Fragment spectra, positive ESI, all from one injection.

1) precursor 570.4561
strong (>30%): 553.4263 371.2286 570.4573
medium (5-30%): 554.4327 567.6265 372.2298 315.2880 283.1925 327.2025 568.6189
Unknown. Retention time: 28.8 min.

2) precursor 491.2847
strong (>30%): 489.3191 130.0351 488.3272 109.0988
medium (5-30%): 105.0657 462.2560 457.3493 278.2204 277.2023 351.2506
No confident match or formula. Retention time: 26.4 min.

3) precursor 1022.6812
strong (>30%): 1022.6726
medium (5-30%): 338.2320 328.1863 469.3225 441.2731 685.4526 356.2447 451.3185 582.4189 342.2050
Surfactin B, CC(C)CCCCCCCCC1CC(=O)NC(CCC(=O)O)C(=O)NC(CC(C)C)C(=O)NC(CC(C)C)C(=O)NC(C(C)C)C(=O)NC(CC(=O)O)C(=O)NC(CC(C)C)C(=O)NC(CC(C)C)C(=O)O1 or a close isomer (C52H91N7O13, [M+H]+). Class: Peptidomimetics. Retention time: 30.1 min.
Possible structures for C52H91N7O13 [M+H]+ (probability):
- 0.09 CCC(C)C1NC(=O)C(CC(C)C)NC(=O)C(CC(=O)O)NC(=O)C(C(C)C)NC(=O)C(CC(C)C)NC(=O)C(CC(C)C)NC(=O)C(CCC(=O)O)NC(=O)CC(CCCCCCCCC(C)C)OC1=O
- 0.07 Surfactin B, CC(C)CCCCCCCCC1CC(=O)NC(CCC(=O)O)C(=O)NC(CC(C)C)C(=O)NC(CC(C)C)C(=O)NC(C(C)C)C(=O)NC(CC(=O)O)C(=O)NC(CC(C)C)C(=O)NC(CC(C)C)C(=O)O1
- 0.03 Surfactin, CCCCCCCCCCCC1CC(=O)NC(CCC(=O)O)C(=O)NC(CC(C)C)C(=O)NC(CC(C)C)C(=O)NC(C(C)C)C(=O)NC(CC(=O)O)C(=O)NC(CC(C)C)C(=O)NC(CC(C)C)C(=O)O1
- 0.81 not listed

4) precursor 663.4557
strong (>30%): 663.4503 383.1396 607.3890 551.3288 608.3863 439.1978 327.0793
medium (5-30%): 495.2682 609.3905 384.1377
Formula C42H63O4P, ion [M+H]+. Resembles Tris(2,4-di-tert-butylphenyl)phosphate (CC(C)(C)c1ccc(OP(=O)(Oc2ccc(C(C)(C)C)cc2C(C)(C)C)Oc2ccc(C(C)(C)C)cc2C(C)(C)C)c(C(C)(C)C)c1) but not peak for peak; possibly an isomer. Retention time: 33.7 min.
Peak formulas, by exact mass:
- 383.1396 C22H24O4P+
- 495.2682 C30H40O4P+
- 551.3288 C34H48O4P+
- 607.3890 C38H56O4P+ (C4H8 lost)
- 663.4503 C42H64O4P+ (precursor)

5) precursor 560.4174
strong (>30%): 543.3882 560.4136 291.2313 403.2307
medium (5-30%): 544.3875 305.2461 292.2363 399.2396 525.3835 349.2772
Ion formula C30H58NO8+; adduct and structure open. Retention time: 26.8 min.
Peak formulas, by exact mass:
- 291.2313 C19H31O2+
- 305.2461 C20H33O2+
- 403.2307 C20H35O8+
- 543.3882 C30H55O8+ (NH3 lost)
- 544.3875 C29H54NO8+ (CH4 lost)
- 560.4136 C30H58NO8+ (precursor)

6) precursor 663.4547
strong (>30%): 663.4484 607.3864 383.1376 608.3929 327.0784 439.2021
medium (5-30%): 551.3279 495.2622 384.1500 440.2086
Formula C42H63O4P, ion [M+H]+. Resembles Tris(2,4-di-tert-butylphenyl)phosphate (CC(C)(C)c1ccc(OP(=O)(Oc2ccc(C(C)(C)C)cc2C(C)(C)C)Oc2ccc(C(C)(C)C)cc2C(C)(C)C)c(C(C)(C)C)c1) but not peak for peak; possibly an isomer. Retention time: 33.9 min.
Peak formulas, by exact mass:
- 383.1376 C22H24O4P+
- 439.2021 C26H32O4P+
- 551.3279 C34H48O4P+
- 607.3864 C38H56O4P+ (C4H8 lost)
- 663.4484 C42H64O4P+ (precursor)

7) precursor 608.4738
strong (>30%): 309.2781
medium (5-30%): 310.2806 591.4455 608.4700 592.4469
Likely formula C32H62O9 ([M+NH4]+, ion C32H66NO9+). Retention time: 31.5 min.
Possible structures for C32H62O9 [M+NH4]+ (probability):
- 0.17 CCCCCCCCC=CCCCCCCCC(=O)OCCOCCOCCOCCOCCOCCOCCO (in silico)
- 0.83 not listed
Peak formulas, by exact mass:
- 309.2781 C20H37O2+
- 591.4455 C32H63O9+ (NH3 lost)
- 608.4700 C32H66NO9+ (precursor)

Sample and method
Sample origin: Bacteria (unidentified marine isolate)
Instrument: micrOTOF-Q II
Material: bacterial culture extract
Insecticidal activity class: C
Method: C18 reverse phase, ESI positive, micrOTOF-Q II
Extract: ethyl acetate
Medium: A1 liquid medium
Dataset: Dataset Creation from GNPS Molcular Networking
